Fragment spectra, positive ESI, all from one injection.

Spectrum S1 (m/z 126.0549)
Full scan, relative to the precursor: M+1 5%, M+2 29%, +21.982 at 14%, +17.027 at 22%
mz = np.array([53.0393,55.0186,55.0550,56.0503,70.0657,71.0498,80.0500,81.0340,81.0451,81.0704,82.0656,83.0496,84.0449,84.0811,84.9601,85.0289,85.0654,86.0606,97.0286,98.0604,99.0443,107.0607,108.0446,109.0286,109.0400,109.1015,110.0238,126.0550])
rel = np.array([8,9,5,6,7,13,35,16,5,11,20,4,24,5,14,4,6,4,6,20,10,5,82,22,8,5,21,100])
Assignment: The ion is C6H8NO2+. Confidence 1.00. Observed at 358 s. Collision energy 30.
Assigned peaks: 126.0550 = C6H8NO2+ precursor; 110.0238 = C5H4NO2+ (CH4 lost); 109.0286 = C6H5O2+ (NH3 lost); 108.0446 = C6H6NO+ (H2O lost); 99.0443 = C5H7O2+ (HCN lost); 98.0604 = C5H8NO+ (CO lost); 97.0286 = C5H5O2+ (CH3N lost); 85.0289 = C4H5O2+ (C2H3N lost); 84.0449 = C4H6NO+ (C2H2O lost); 83.0496 = C5H7O+ (HNCO lost); 82.0656 = C5H8N+ (CO2 lost); 81.0340 = C5H5O+ (CH3NO lost); 80.0500 = C5H6N+ (CH2O2 lost); 71.0498 = C4H7O+ (C2HNO lost); 70.0657 = C4H8N+ (C2O2 lost); 56.0503 = C3H6N+ (C3H2O2 lost); 55.0550 = C4H7+ (C2HNO2 lost); 55.0186 = C3H3O+ (C3H5NO lost); 53.0393 = C4H5+ (C2H3NO2 lost)

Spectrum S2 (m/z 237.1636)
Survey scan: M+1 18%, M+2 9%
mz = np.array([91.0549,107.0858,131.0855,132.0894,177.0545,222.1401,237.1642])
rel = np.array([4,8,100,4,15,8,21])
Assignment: The ion is C18H21+. Confidence 0.99. Observed at 359 s. Collision energy 30.
Ranked candidates: 1,1-bis(3,5-dimethylphenyl)ethanol, Cc1cc(C)cc(C(C)(O)c2cc(C)cc(C)c2)c1 as [M+H-H2O]+, p=8%; 4-[1-(3,4-dimethylphenyl)ethenyl]-1,2-dimethylbenzene, C=C(c1ccc(C)c(C)c1)c1ccc(C)c(C)c1 as [M+H]+, p=5%; 1-[1-(3,5-dimethylphenyl)ethenyl]-3,5-dimethylbenzene, C=C(c1cc(C)cc(C)c1)c1cc(C)cc(C)c1 as [M+H]+, p=4%; 1,1-bis(2,5-dimethylphenyl)ethanol, Cc1ccc(C)c(C(C)(O)c2cc(C)ccc2C)c1 as [M+H-H2O]+, p=3%; not listed, p=80%
Assigned peaks: 237.1642 = C18H21+ precursor; 131.0855 = C10H11+; 107.0858 = C8H11+; 91.0549 = C7H7+

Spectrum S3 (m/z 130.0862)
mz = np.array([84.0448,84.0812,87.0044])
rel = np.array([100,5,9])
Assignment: The ion is C6H12NO2+. Confidence 1.00. Observed at 359 s. Collision energy 30.
Assigned peaks: 84.0812 = C5H10N+ (CH2O2 lost); 84.0448 = C4H6NO+ (C2H6O lost)

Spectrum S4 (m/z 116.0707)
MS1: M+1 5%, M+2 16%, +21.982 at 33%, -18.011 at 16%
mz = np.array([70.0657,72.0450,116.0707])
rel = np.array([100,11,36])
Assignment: The ion is C5H10NO2+. Possibly formed in the source. Confidence 1.00. Observed at 360 s. Collision energy 30.
Assigned peaks: 116.0707 = C5H10NO2+ precursor; 72.0450 = C3H6NO+ (C2H4O lost); 70.0657 = C4H8N+ (CH2O2 lost)

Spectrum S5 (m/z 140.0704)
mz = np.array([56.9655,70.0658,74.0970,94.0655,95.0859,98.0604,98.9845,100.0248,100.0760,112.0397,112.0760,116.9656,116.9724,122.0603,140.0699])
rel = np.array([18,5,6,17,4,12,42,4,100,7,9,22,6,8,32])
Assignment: The ion is C7H10NO2+. Confidence 0.94. Observed at 361 s. Collision energy 30.
Assigned peaks: 140.0699 = C7H10NO2+ precursor; 122.0603 = C7H8NO+ (H2O lost); 112.0760 = C6H10NO+ (CO lost); 112.0397 = C5H6NO2+ (C2H4 lost); 98.0604 = C5H8NO+ (C2H2O lost); 94.0655 = C6H8N+ (CH2O2 lost); 70.0658 = C4H8N+ (C3H2O2 lost)

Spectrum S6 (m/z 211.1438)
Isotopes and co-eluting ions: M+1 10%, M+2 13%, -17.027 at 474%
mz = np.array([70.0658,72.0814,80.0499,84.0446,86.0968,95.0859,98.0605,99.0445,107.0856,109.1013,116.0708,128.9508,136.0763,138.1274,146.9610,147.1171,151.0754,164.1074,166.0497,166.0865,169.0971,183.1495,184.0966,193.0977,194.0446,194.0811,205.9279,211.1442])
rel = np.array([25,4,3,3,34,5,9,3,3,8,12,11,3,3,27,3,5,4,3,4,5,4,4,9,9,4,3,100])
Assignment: The ion is C11H19N2O2+. Confidence 0.98. Observed at 367 s. Collision energy 30.
Assigned peaks: 211.1442 = C11H19N2O2+ precursor; 183.1495 = C10H19N2O+ (CO lost); 169.0971 = C8H13N2O2+ (C3H6 lost); 166.0865 = C9H12NO2+ (C2H7N lost); 164.1074 = C10H14NO+ (CH5NO lost); 151.0754 = C9H11O2+ (C2H8N2 lost); 138.1274 = C9H16N+ (C2H3NO2 lost); 136.0763 = C8H10NO+ (C3H9NO lost); 116.0708 = C5H10NO2+ (C6H9N lost); 109.1013 = C8H13+; 107.0856 = C8H11+; 99.0445 = C5H7O2+; 98.0605 = C5H8NO+; 95.0859 = C7H11+; 86.0968 = C5H12N+; 84.0446 = C4H6NO+; 80.0499 = C5H6N+; 72.0814 = C4H10N+; 70.0658 = C4H8N+

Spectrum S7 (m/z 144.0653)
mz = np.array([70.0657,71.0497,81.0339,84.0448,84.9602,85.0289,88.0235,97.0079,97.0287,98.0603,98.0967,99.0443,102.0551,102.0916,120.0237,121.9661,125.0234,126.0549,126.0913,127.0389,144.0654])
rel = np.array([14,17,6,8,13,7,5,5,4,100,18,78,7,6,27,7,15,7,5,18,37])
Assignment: The ion is C6H10NO3+. Confidence 0.98. Observed at 368 s. Collision energy 30.
Assigned peaks: 144.0654 = C6H10NO3+ precursor; 127.0389 = C6H7O3+ (NH3 lost); 126.0549 = C6H8NO2+ (H2O lost); 102.0551 = C4H8NO2+ (C2H2O lost); 99.0443 = C5H7O2+ (CH3NO lost); 98.0603 = C5H8NO+ (CH2O2 lost); 97.0287 = C5H5O2+ (CH5NO lost); 85.0289 = C4H5O2+ (C2H5NO lost); 84.0448 = C4H6NO+ (C2H4O2 lost); 81.0339 = C5H5O+ (CH5NO2 lost); 71.0497 = C4H7O+ (C2H3NO2 lost); 70.0657 = C4H8N+ (C2H2O3 lost)

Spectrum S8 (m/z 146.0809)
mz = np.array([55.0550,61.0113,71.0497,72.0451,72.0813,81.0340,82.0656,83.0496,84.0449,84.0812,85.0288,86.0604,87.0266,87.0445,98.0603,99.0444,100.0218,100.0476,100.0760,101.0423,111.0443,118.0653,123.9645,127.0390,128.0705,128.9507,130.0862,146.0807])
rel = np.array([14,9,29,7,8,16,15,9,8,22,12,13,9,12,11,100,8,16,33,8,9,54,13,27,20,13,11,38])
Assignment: The ion is C6H12NO3+. Confidence 0.98. Observed at 369 s. Collision energy 30.
Assigned peaks: 146.0807 = C6H12NO3+ precursor; 128.0705 = C6H10NO2+ (H2O lost); 111.0443 = C6H7O2+ (H2O + NH3 lost); 100.0760 = C5H10NO+ (CH2O2 lost); 99.0444 = C5H7O2+ (CH5NO lost); 98.0603 = C5H8NO+ (CH4O2 lost); 87.0445 = C4H7O2+ (C2H5NO lost); 86.0604 = C4H8NO+ (C2H4O2 lost); 85.0288 = C4H5O2+ (C2H7NO lost); 84.0812 = C5H10N+ (CH2O3 lost); 84.0449 = C4H6NO+ (C2H6O2 lost); 83.0496 = C5H7O+ (CH5NO2 lost); 82.0656 = C5H8N+ (CH2O2 + H2O lost); 81.0340 = C5H5O+ (CH7NO2 lost); 72.0813 = C4H10N+ (C2H2O3 lost); 72.0451 = C3H6NO+ (C3H6O2 lost); 71.0497 = C4H7O+ (C2H5NO2 lost); 55.0550 = C4H7+ (C2H5NO3 lost)

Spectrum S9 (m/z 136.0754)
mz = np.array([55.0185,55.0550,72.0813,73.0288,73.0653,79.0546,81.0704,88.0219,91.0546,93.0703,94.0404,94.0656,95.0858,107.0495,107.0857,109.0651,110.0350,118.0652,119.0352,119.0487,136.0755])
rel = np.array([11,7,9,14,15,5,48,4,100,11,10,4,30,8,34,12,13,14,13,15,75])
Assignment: The ion is C8H10NO+. Confidence 0.97. Observed at 369 s. Collision energy 30.
Assigned peaks: 136.0755 = C8H10NO+ precursor; 119.0487 = C8H7O+ (NH3 lost); 118.0652 = C8H8N+ (H2O lost); 109.0651 = C7H9O+ (HCN lost); 107.0495 = C7H7O+ (CH3N lost); 94.0656 = C6H8N+ (C2H2O lost); 93.0703 = C7H9+ (HNCO lost); 91.0546 = C7H7+ (CH3NO lost); 81.0704 = C6H9+ (C2HNO lost); 79.0546 = C6H7+ (C2H3NO lost); 55.0550 = C4H7+ (C4H3NO lost); 55.0185 = C3H3O+ (C5H7N lost)

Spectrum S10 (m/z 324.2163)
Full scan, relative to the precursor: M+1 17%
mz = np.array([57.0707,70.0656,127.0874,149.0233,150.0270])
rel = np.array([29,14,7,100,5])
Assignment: Likely formula C18H26O4 ([M+NH4]+, ion C18H30NO4+). Confidence 0.94. Observed at 371 s. Collision energy 30.
Assigned peaks: 149.0233 = C8H5O3+; 57.0707 = C4H9+

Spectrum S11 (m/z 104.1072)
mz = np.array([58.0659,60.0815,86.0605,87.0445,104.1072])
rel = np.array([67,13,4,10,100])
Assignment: The ion is C5H14NO+. Class: Organonitrogen compounds. Confidence 1.00. Observed at 373 s. Collision energy 30.
Assigned peaks: 104.1072 = C5H14NO+ precursor; 60.0815 = C3H10N+ (C2H4O lost); 58.0659 = C3H8N+ (C2H6O lost)

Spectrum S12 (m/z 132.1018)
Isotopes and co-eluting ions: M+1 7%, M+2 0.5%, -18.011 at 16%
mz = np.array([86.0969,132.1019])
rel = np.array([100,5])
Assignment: Likely formula C6H13NO2 ([M+H]+, ion C6H14NO2+). Confidence 0.97. Observed at 375 s. Collision energy 30.
Ranked candidates for C6H13NO2 [M+H]+: Leucine, CC(C)CC(N)C(=O)O, p=6%; Isoleucine, CCC(C)C(N)C(=O)O, p=6%; Norleucine, CCCCC(N)C(=O)O, p=4%; not listed, p=84%
Assigned peaks: 132.1019 = C6H14NO2+ precursor; 86.0969 = C5H12N+ (CH2O2 lost)

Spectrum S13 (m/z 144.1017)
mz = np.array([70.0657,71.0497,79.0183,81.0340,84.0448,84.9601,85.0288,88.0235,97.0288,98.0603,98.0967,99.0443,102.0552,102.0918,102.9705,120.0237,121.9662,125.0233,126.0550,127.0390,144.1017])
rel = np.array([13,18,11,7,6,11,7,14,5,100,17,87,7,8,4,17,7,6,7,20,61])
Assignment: The ion is C7H14NO2+. Confidence 0.99. Observed at 380 s. Collision energy 30.
Assigned peaks: 144.1017 = C7H14NO2+ precursor; 102.0918 = C5H12NO+ (C2H2O lost); 102.0552 = C4H8NO2+ (C3H6 lost); 99.0443 = C5H7O2+ (C2H7N lost); 98.0967 = C6H12N+ (CH2O2 lost); 98.0603 = C5H8NO+ (C2H6O lost); 85.0288 = C4H5O2+ (C3H9N lost); 84.0448 = C4H6NO+ (C3H8O lost); 81.0340 = C5H5O+ (C2H9NO lost); 79.0183 = C5H3O+ (C2H11NO lost); 71.0497 = C4H7O+ (C3H7NO lost); 70.0657 = C4H8N+ (C3H6O2 lost)

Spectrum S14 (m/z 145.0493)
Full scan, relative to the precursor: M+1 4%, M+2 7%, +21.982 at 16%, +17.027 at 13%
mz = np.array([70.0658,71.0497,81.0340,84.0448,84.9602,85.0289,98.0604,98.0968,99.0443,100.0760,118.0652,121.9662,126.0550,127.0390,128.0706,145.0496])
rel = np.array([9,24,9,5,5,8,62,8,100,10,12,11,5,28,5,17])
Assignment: The ion is C6H9O4+. Confidence 1.00. Observed at 380 s. Collision energy 30.
Assigned peaks: 145.0496 = C6H9O4+ precursor; 127.0390 = C6H7O3+ (H2O lost); 99.0443 = C5H7O2+ (CH2O2 lost); 85.0289 = C4H5O2+ (C2H4O2 lost); 81.0340 = C5H5O+ (CH2O2 + H2O lost); 71.0497 = C4H7O+ (C2H2O3 lost)

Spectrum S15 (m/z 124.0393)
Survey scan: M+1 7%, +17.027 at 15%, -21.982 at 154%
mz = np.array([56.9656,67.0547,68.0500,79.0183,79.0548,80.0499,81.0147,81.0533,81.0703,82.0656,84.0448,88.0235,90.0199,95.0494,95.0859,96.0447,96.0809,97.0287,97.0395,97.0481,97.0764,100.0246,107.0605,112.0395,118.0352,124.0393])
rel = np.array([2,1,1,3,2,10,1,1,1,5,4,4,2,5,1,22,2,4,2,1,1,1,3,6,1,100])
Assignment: The ion is C6H6NO2+. Confidence 1.00. Observed at 382 s. Collision energy 30.
Ranked candidates for C6H5NO2 [M+H]+: nicotinic acid, O=C(O)c1cccnc1, p=30%; not listed, p=70%
Assigned peaks: 124.0393 = C6H6NO2+ precursor; 97.0287 = C5H5O2+ (HCN lost); 96.0447 = C5H6NO+ (CO lost); 80.0499 = C5H6N+ (CO2 lost); 79.0183 = C5H3O+ (CH3NO lost); 68.0500 = C4H6N+ (C2O2 lost)

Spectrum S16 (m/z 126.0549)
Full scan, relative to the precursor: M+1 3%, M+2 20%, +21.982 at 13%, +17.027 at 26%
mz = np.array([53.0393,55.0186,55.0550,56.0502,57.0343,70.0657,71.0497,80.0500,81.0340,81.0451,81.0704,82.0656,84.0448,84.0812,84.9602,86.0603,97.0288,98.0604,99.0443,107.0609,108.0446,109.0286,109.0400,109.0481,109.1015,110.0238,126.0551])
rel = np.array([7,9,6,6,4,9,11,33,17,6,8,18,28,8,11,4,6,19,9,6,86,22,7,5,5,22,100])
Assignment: The ion is C6H8NO2+. Confidence 1.00. Observed at 383 s. Collision energy 30.
Assigned peaks: 126.0551 = C6H8NO2+ precursor; 110.0238 = C5H4NO2+ (CH4 lost); 109.0286 = C6H5O2+ (NH3 lost); 108.0446 = C6H6NO+ (H2O lost); 99.0443 = C5H7O2+ (HCN lost); 98.0604 = C5H8NO+ (CO lost); 97.0288 = C5H5O2+ (CH3N lost); 84.0448 = C4H6NO+ (C2H2O lost); 82.0656 = C5H8N+ (CO2 lost); 81.0340 = C5H5O+ (CH3NO lost); 80.0500 = C5H6N+ (CH2O2 lost); 71.0497 = C4H7O+ (C2HNO lost); 70.0657 = C4H8N+ (C2O2 lost); 57.0343 = C3H5O+ (C3H3NO lost); 56.0502 = C3H6N+ (C3H2O2 lost); 55.0550 = C4H7+ (C2HNO2 lost); 55.0186 = C3H3O+ (C3H5NO lost); 53.0393 = C4H5+ (C2H3NO2 lost)

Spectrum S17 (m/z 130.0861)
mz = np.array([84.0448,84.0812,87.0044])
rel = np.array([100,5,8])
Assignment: The ion is C6H12NO2+. Confidence 1.00. Observed at 384 s. Collision energy 30.
Assigned peaks: 84.0812 = C5H10N+ (CH2O2 lost); 84.0448 = C4H6NO+ (C2H6O lost)

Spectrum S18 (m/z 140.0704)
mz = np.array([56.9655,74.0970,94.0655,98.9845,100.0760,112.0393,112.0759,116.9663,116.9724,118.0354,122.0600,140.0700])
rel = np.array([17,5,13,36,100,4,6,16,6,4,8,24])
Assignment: The ion is C7H10NO2+. Confidence 0.94. Observed at 385 s. Collision energy 30.
Assigned peaks: 140.0700 = C7H10NO2+ precursor; 122.0600 = C7H8NO+ (H2O lost); 112.0759 = C6H10NO+ (CO lost); 112.0393 = C5H6NO2+ (C2H4 lost); 94.0655 = C6H8N+ (CH2O2 lost)

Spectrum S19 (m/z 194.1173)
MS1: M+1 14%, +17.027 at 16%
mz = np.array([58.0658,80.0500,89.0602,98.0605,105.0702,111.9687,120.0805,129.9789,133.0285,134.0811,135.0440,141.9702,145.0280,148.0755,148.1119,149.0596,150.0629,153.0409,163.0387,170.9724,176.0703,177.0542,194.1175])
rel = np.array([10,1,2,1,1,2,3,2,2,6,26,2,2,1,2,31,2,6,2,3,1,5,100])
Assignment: The ion is C11H16NO2+. Confidence 0.98. Observed at 387 s. Collision energy 30.
Assigned peaks: 194.1175 = C11H16NO2+ precursor; 149.0596 = C9H9O2+ (C2H7N lost); 148.1119 = C10H14N+ (CH2O2 lost); 148.0755 = C9H10NO+ (C2H6O lost); 135.0440 = C8H7O2+ (C3H9N lost); 120.0805 = C8H10N+ (C3H6O2 lost); 105.0702 = C8H9+ (C3H7NO2 lost); 98.0605 = C5H8NO+ (C6H8O lost); 80.0500 = C5H6N+; 58.0658 = C3H8N+

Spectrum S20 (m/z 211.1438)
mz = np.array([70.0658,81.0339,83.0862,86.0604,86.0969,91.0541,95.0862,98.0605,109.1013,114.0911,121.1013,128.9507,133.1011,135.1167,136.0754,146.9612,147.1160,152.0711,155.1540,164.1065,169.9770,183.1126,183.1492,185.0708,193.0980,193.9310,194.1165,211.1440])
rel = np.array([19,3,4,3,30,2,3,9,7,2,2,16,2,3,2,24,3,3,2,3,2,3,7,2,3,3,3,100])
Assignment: Likely formula C11H18N2O2 ([M+H]+, ion C11H19N2O2+). Confidence 0.93. Observed at 392 s. Collision energy 30.
Ranked candidates for C11H18N2O2 [M+H]+: Cyclo(proline-leucine), CC(C)CC1NC(=O)C2CCCN2C1=O, p=11%; not listed, p=89%
Assigned peaks: 211.1440 = C11H19N2O2+ precursor; 183.1492 = C10H19N2O+ (CO lost); 183.1126 = C9H15N2O2+ (C2H4 lost); 164.1065 = C10H14NO+ (CH5NO lost); 155.1540 = C9H19N2+ (C2O2 lost); 152.0711 = C8H10NO2+ (C3H9N lost); 136.0754 = C8H10NO+ (C3H9NO lost); 135.1167 = C10H15+ (CH4N2O2 lost); 133.1011 = C10H13+ (CH6N2O2 lost); 121.1013 = C9H13+ (C2H6N2O2 lost); 114.0911 = C6H12NO+ (C5H7NO lost); 109.1013 = C8H13+; 98.0605 = C5H8NO+; 95.0862 = C7H11+; 91.0541 = C7H7+; 86.0969 = C5H12N+; 86.0604 = C4H8NO+; 83.0862 = C6H11+; 81.0339 = C5H5O+; 70.0658 = C4H8N+

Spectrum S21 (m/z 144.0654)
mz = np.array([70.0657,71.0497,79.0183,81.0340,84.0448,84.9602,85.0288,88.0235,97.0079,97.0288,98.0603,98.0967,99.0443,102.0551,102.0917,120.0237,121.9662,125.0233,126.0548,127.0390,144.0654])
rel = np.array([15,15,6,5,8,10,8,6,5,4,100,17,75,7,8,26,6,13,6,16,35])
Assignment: The ion is C6H10NO3+. Confidence 0.98. Observed at 392 s. Collision energy 30.
Assigned peaks: 144.0654 = C6H10NO3+ precursor; 127.0390 = C6H7O3+ (NH3 lost); 126.0548 = C6H8NO2+ (H2O lost); 102.0551 = C4H8NO2+ (C2H2O lost); 99.0443 = C5H7O2+ (CH3NO lost); 98.0603 = C5H8NO+ (CH2O2 lost); 97.0288 = C5H5O2+ (CH5NO lost); 85.0288 = C4H5O2+ (C2H5NO lost); 84.0448 = C4H6NO+ (C2H4O2 lost); 81.0340 = C5H5O+ (CH5NO2 lost); 79.0183 = C5H3O+ (CH7NO2 lost); 71.0497 = C4H7O+ (C2H3NO2 lost); 70.0657 = C4H8N+ (C2H2O3 lost)

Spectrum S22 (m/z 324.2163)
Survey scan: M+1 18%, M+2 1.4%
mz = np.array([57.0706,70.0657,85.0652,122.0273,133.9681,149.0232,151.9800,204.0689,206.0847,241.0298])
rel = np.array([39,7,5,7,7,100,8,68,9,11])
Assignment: The ion is C18H30NO4+. Confidence 0.98. Observed at 395 s. Collision energy 30.
Assigned peaks: 149.0232 = C8H5O3+; 85.0652 = C5H9O+; 57.0706 = C4H9+

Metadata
Source: Mus musculus
Instrument: Thermo Q Exactive Orbitrap
Sample metadata: material: kidney; method: positive mode; strain: C57BL/6; time: day 21 after surgery; treatment: unilateral ischemia-reperfusion (UIR); surgery: UIR
Study: The metabolomic resetting effect of FG4592 in AKI to CKD transition-day 21
